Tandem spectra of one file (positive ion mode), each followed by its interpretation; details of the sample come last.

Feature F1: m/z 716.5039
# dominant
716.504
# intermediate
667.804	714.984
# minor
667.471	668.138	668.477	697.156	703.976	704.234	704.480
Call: Unassigned. Eluted at 634 s.

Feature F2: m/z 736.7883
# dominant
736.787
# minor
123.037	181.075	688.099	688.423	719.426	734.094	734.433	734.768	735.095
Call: No confident match or formula. Eluted at 565 s.

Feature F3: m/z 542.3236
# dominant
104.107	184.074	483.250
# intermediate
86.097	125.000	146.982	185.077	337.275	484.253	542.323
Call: Ion formula C26H50NNaO7P+; adduct and structure open. Likely class: Glycerophospholipids. Eluted at 384 s.
Annotated peaks: 86.097 C5H12N+ | 104.107 C5H14NO+ | 146.982 C2H5NaO4P+ | 337.275 C21H37O3+ | 483.250 C23H41NaO7P+ (loss of C3H9N) | 542.323 C26H50NNaO7P+ (precursor)

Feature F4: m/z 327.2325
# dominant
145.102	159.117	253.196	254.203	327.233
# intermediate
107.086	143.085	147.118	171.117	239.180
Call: Ion formula probably C22H31O2+. Eluted at 293 s.
Annotated peaks: 107.086 C8H11+ | 143.085 C11H11+ | 145.102 C11H13+ | 147.118 C11H15+ | 159.117 C12H15+ | 171.117 C13H15+ | 239.180 C18H23+ (loss of C4H8O2) | 253.196 C19H25+ (loss of C3H6O2) | 327.233 C22H31O2+ (precursor)

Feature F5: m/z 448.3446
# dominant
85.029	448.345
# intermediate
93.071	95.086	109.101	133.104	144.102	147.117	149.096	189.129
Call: Level 3: C27H45NO4 | [M+H]+ | CAR 20:4 or isomer. The chain is known only by its carbons and double bonds. Eluted at 396 s.
Annotated peaks: 85.029 C4H5O2+ | 93.071 C7H9+ | 95.086 C7H11+ | 109.101 C8H13+ | 144.102 C7H14NO2+ | 147.117 C11H15+ | 149.096 C10H13O+ | 448.345 C27H46NO4+ (precursor)

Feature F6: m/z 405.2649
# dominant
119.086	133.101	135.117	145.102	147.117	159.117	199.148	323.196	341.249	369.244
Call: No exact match. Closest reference: a known compound, COC(=O)CCC(C)C1CCC2C3C(=O)C(O)C4CC(O)CCC4(C)C3CCC12C ([M+H]+ 421.2949), shifted by -16.0313 (-CH4). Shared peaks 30, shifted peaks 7. Likely C24H36O5, observed as [M+H]+. The formula is firmer than the structure. Eluted at 312 s.
Annotated peaks: 119.086 C9H11+ | 133.101 C10H13+ | 135.117 C10H15+ | 145.102 C11H13+ | 147.117 C11H15+ | 159.117 C12H15+ | 199.148 C15H19+ | 341.249 C23H33O2+ (loss of CH2O2 + H2O) | 369.244 C24H33O3+ (loss of 2 H2O)

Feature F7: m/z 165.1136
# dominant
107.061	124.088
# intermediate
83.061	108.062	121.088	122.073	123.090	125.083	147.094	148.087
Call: Ion formula C8H13N4+; adduct and structure open. Eluted at 731 s.
Annotated peaks: 83.061 C4H7N2+ (loss of C4H6N2) | 107.061 C6H7N2+ (loss of C2H6N2) | 122.073 C6H8N3+ (loss of C2H5N) | 124.088 C6H10N3+ (loss of C2H3N) | 125.083 C5H9N4+ (loss of C3H4) | 148.087 C8H10N3+ (loss of NH3)

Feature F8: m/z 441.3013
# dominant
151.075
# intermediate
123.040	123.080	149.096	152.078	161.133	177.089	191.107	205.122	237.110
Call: Ion formula C28H41O4+; adduct and structure open. Likely class: Prenol lipids. Eluted at 463 s.
Annotated peaks: 123.080 C8H11O+ | 149.096 C10H13O+ | 151.075 C9H11O2+ | 161.133 C12H17+ | 191.107 C12H15O2+ | 205.122 C13H17O2+
Possible structures for C28H40O4 [M+H]+ (probability): 13'-carboxy-gamma-tocotrienol, CC(=CCCC(C)=CCCC1(C)CCc2cc(O)c(C)c(C)c2O1)CCC=C(C)C(=O)O: 0.32 | CC(=CCCC(C)=CCCC1(C)CCc2c(C)c(O)cc(C)c2O1)CCC=C(C)C(=O)O: 0.05 | something else: 0.63

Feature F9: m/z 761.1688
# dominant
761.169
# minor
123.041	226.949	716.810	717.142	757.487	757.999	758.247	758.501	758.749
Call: No annotation. Eluted at 589 s.

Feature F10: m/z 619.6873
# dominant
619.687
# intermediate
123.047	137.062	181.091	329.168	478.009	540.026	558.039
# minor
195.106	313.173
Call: Unassigned. Eluted at 671 s.

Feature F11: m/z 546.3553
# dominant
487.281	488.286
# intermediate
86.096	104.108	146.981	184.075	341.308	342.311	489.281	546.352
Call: Level 3: C26H54NO7P | [M+Na]+ | LPC 18:0 or isomer. The spectrum gives chain length, not branching or attachment site. Eluted at 438 s.
Annotated peaks: 86.096 C5H12N+ | 104.108 C5H14NO+ | 146.981 C2H5NaO4P+ | 487.281 C23H45NaO7P+ (loss of C3H9N) | 546.352 C26H54NNaO7P+ (precursor)

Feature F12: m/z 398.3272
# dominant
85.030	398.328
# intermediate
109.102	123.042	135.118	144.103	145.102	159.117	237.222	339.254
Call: acylcarnitine; CAR 16:1; C23H43NO4; [M+H]+. The chain is known only by its carbons and double bonds. Eluted at 385 s.
Annotated peaks: 85.030 C4H5O2+ | 109.102 C8H13+ | 135.118 C10H15+ | 144.103 C7H14NO2+ | 145.102 C11H13+ | 159.117 C12H15+ | 237.222 C16H29O+ | 339.254 C20H35O4+ (loss of C3H9N) | 398.328 C23H44NO4+ (precursor)

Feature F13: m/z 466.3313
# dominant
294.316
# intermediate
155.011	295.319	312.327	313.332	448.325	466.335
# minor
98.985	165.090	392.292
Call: Ion C23H49NO6P+, likely [M+H]+ of C23H48NO6P; structure open. Likely class: Glycerophospholipids. Eluted at 438 s.
Annotated peaks: 98.985 H4O4P+ | 294.316 C20H40N+ | 312.327 C20H42NO+ | 392.292 C20H43NO4P+ (loss of C3H6O2) | 466.335 C23H49NO6P+ (precursor)
Possible structures for C23H48NO6P [M+H]+ (probability): CCCCCCCCC=CCCCCCCCCNCCOP(=O)(O)OCC(O)CO (in silico): 0.09 | something else: 0.91

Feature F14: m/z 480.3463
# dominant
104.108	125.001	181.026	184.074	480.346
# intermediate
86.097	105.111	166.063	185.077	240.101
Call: Ion formula C24H51NO6P+; adduct and structure open. Eluted at 409 s.
Annotated peaks: 86.097 C5H12N+ | 104.108 C5H14NO+ | 125.001 C2H6O4P+ | 166.063 C5H13NO3P+ | 181.026 C5H10O5P+ | 184.074 C5H15NO4P+ | 480.346 C24H51NO6P+ (precursor)

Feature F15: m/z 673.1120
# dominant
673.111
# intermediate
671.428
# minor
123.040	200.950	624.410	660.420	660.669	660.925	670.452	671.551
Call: No annotation. Eluted at 598 s.

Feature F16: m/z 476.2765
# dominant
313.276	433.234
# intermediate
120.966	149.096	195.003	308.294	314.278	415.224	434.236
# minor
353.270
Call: Tentative: LPE 16:0 (C21H44NO7P, [M+Na]+). The spectrum gives chain length, not branching or attachment site. Eluted at 391 s.
Annotated peaks: 195.003 C3H9NaO6P+ | 313.276 C19H37O3+ | 415.224 C19H37NaO6P+ (loss of C2H7NO) | 433.234 C19H39NaO7P+ (loss of C2H5N)

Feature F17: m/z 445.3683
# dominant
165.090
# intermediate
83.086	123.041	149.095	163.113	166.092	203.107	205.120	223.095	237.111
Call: Ion formula C29H49O3+; adduct and structure open. Eluted at 492 s.
Annotated peaks: 83.086 C6H11+ | 149.095 C10H13O+ | 163.113 C11H15O+ | 165.090 C10H13O2+ | 203.107 C13H15O2+
Possible structures for C29H48O3 [M+H]+ (probability): Cc1c(C)c2c(c(C)c1O)CC(=O)C(C)(CCCC(C)CCCC(C)CCCC(C)C)O2: 0.06 | Cc1c(C)c2c(c(C)c1O)CCC(C)(CCCC(C)CCCC(C)CCCC1(C)CO1)O2 (in silico): 0.04 | something else: 0.90

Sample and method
Organism or sample type: Mus musculus
Acquired on: maXis
Preparation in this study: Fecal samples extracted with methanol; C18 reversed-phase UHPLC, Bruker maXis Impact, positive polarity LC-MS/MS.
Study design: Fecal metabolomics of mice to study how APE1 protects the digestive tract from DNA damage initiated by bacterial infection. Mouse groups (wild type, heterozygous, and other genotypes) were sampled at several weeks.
Run details: extract: methanol; method: C18 RP-UHPLC, positive mode, maXis Impact; material: feces
Project: SEED Mouse Fecal
